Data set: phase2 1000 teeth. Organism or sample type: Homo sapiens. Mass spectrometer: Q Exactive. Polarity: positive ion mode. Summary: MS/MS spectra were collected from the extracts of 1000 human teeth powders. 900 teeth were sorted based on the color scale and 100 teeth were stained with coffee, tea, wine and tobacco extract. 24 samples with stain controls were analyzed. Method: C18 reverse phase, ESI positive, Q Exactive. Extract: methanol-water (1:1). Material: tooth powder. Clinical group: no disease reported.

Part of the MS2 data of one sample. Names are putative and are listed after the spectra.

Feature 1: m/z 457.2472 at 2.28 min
86.097 = 508 C5H12N+; 104.053 = 410 C4H10NS+; 116.071 = 303 C5H10NO2+; 181.097 = 94 C9H13N2O2+; 183.149 = 239 C10H19N2O+; 201.106 = 198 C9H17N2OS+; 211.144 = 209 C11H19N2O2+; 229.101 = 152; 229.155 = 169 C11H21N2O3+; 294.181 = 171 C15H24N3O3+; 324.173 = 65 C16H26N3O2S+; 326.207 = 81 C16H28N3O4+; 342.185 = 1000 C16H28N3O3S+; 457.251 = 271 C21H37N4O5S+ (precursor)
Feature 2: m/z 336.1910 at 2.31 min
86.097 = 160 C5H12N+; 120.081 = 1000 C8H10N+; 132.102 = 105 C6H14NO2+; 143.118 = 120 C7H15N2O+; 177.102 = 140 C10H13N2O+; 189.123 = 113 C8H17N2O3+; 205.097 = 168 C11H13N2O2+
Feature 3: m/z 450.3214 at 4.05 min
76.040 = 81 C2H6NO2+; 86.097 = 46; 149.133 = 51 C11H17+; 158.082 = 63 C7H12NO3+; 161.133 = 41 C12H17+; 193.123 = 62; 201.164 = 143 C15H21+; 213.164 = 43; 215.180 = 76 C16H23+; 239.145 = 41; 251.298 = 40; 321.257 = 246 C24H33+; 339.269 = 253 C24H35O+; 414.300 = 1000 C26H40NO3+ loss of 2 H2O; 432.312 = 58 C26H42NO4+ loss of H2O
Feature 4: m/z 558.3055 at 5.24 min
135.044 = 284 C8H7O2+; 143.070 = 1000 C7H11O3+; 173.096 = 691 C12H13O+; 259.133 = 64 C16H19O3+; 277.143 = 316 C16H21O4+
Feature 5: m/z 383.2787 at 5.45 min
81.034 = 67 C5H5O+; 81.070 = 81 C6H9+; 91.054 = 85 C7H7+; 93.070 = 100 C7H9+; 95.049 = 76 C6H7O+; 95.085 = 81 C7H11+; 105.070 = 85 C8H9+; 107.085 = 143 C8H11+; 109.101 = 97 C8H13+; 115.087 = 291; 119.086 = 66 C9H11+; 121.102 = 72 C9H13+; 133.065 = 803 C9H9O+; 133.101 = 96 C10H13+; 147.117 = 102 C11H15+; 149.133 = 94 C11H17+; 151.112 = 116 C10H15O+; 161.133 = 103 C12H17+; 241.196 = 82; 277.216 = 1000 C18H29O2+; 315.191 = 225; 321.243 = 417 C20H33O3+ loss of C2H6O2
Feature 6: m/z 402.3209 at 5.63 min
79.054 = 49 C6H7+; 81.070 = 180 C6H9+; 83.086 = 56 C6H11+; 93.070 = 95 C7H9+; 95.086 = 197 C7H11+; 107.086 = 105 C8H11+; 109.101 = 111 C8H13+; 121.101 = 118 C9H13+; 123.117 = 52 C9H15+; 135.117 = 109 C10H15+; 147.117 = 48 C11H15+; 149.133 = 71 C11H17+; 153.128 = 153 C10H17O+; 163.148 = 80 C12H19+; 199.133 = 66 C11H19O3+; 233.227 = 53; 243.159 = 51 C13H23O4+; 243.211 = 93; 261.221 = 183; 279.232 = 488; 323.258 = 1000 C20H35O3+ loss of C2H9NO2; 385.294 = 50 C22H41O5+ loss of NH3
Feature 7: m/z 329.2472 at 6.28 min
81.070 = 171 C6H9+; 91.054 = 138 C7H7+; 93.070 = 132 C7H9+; 95.086 = 166 C7H11+; 105.070 = 113 C8H9+; 107.085 = 100 C8H11+; 109.101 = 114 C8H13+; 119.086 = 162 C9H11+; 121.101 = 158 C9H13+; 131.085 = 131 C10H11+; 133.101 = 143 C10H13+; 135.117 = 120 C10H15+; 145.101 = 104 C11H13+; 147.117 = 139 C11H15+; 159.117 = 140 C12H15+; 161.133 = 134 C12H17+; 173.133 = 98 C13H17+; 175.148 = 158 C13H19+; 201.164 = 108 C15H21+; 269.227 = 114 C20H29+ loss of C2H4O2; 311.237 = 181 C22H31O+ loss of H2O; 329.247 = 1000 C22H33O2+ (precursor)
Feature 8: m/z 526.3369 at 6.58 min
81.070 = 125 C6H9+; 83.086 = 325 C6H11+; 87.044 = 117 C4H7O2+; 109.065 = 116 C7H9O+; 127.075 = 166 C7H11O2+; 137.060 = 1000 C8H9O2+; 155.070 = 145 C8H11O3+; 169.122 = 45 C10H17O2+; 237.148 = 73 C14H21O3+; 323.185 = 404 C18H27O5+
Feature 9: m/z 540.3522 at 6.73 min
83.086 = 475 C6H11+; 87.044 = 154 C4H7O2+; 95.086 = 380 C7H11+; 123.080 = 797 C8H11O+; 141.091 = 176 C8H13O2+; 151.076 = 308 C9H11O2+; 169.086 = 1000 C9H13O3+; 169.123 = 127 C10H17O2+; 187.096 = 171 C9H15O4+; 256.263 = 107 C16H34NO+; 269.175 = 73 C15H25O4+; 309.206 = 128 C18H29O4+; 311.294 = 66 C20H39O2+; 337.201 = 178 C19H29O5+; 355.210 = 100 C19H31O6+

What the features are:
1 (457.2472): C21H37N4O5S+; most likely C21H36N4O5S as [M+H]+. No structure assigned. Likely class: Polypeptides.
Structure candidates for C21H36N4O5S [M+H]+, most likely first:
- 0.09 CSCCC(N)C(=O)N1CCCC1C(=O)NC(CC(C)C)C(=O)N1CCCC1C(=O)O (in silico)
- 0.05 CCC(C)C(NC(=O)C1CCCN1C(=O)C(N)CCSC)C(=O)N1CCCC1C(=O)O (in silico)
- 0.86 not listed
2 (336.1910): C17H26N3O4+; most likely C17H25N3O4 as [M+H]+. No structure assigned.
Structure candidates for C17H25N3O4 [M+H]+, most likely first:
- 0.20 Gly-Phe-Leu, CC(C)CC(NC(=O)C(Cc1ccccc1)NC(=O)CN)C(=O)O
- 0.06 Gly-Phe-Ile, CCC(C)C(NC(=O)C(Cc1ccccc1)NC(=O)CN)C(=O)O
- 0.03 Phe-Gly-Leu, CC(C)CC(NC(=O)CNC(=O)C(N)Cc1ccccc1)C(=O)O
- 0.71 not listed
3 (450.3214): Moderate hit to Glycoursodeoxycholic acid, CC(CCC(=O)NCC(=O)O)C1CCC2C3C(O)CC4CC(O)CCC4(C)C3CCC12C; C26H43NO5 as [M+H]+. The formula is firmer than the structure. The spectrum does not separate it from glycodeoxycholic acid (CC(CCC(=O)NCC(=O)O)C1CCC2C3CCC4CC(O)CCC4(C)C3CC(O)C12C). Compound class: Lipids and lipid-like molecules > Steroids and steroid derivatives.
4 (558.3055): C31H44NO8+; most likely C31H40O8 as [M+NH4]+. No structure assigned. Likely class: Benzene and substituted derivatives.
Structure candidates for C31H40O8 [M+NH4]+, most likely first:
- 0.16 C=C(C)C(=O)OCC(O)COc1ccc(C(C)(C)c2ccc(OCC(COC(=O)C(=C)C)OCC)cc2)cc1 (in silico)
- 0.07 C=C(C)C(=O)OCC(O)COc1c(C)cc(Cc2cc(C)c(OCC(O)COC(=O)C(=C)C)c(C)c2)cc1C
- 0.77 not listed
5 (383.2787): C22H39O5+; most likely C22H38O5 as [M+H]+. No structure assigned. Likely class: Fatty Acyls.
Structure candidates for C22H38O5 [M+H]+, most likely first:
- 0.13 CCCCCC=CC=CC(=O)CCCCCCCC(=O)OCCOCCO (in silico)
- 0.03 CCCCCC(=O)C=CC=CCCCCCCCC(=O)OCCOCCO (in silico)
- 0.03 CCCCCC=CC(=O)C=CCCCCCCCC(=O)OCCOCCO (in silico)
- 0.81 not listed
6 (402.3209): C22H44NO5+; most likely C22H40O5 as [M+NH4]+. No structure assigned. Likely class: Fatty Acyls.
Structure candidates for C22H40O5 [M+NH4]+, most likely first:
- 0.07 CCCCCC=CCC1OC1CCCCCCCC(=O)OCCOCCO (in silico)
- 0.03 CCCCCC1OC1CC=CCCCCCCCC(=O)OCCOCCO (in silico)
- 0.90 not listed
7 (329.2472): Ion formula C22H33O2+; adduct and structure open. Likely class: Fatty Acyls.
8 (526.3369): C28H48NO8+; most likely C28H44O8 as [M+NH4]+. No structure assigned.
9 (540.3522): C29H50NO8+; most likely C29H46O8 as [M+NH4]+. No structure assigned. Likely class: Carboxylic acids and derivatives.
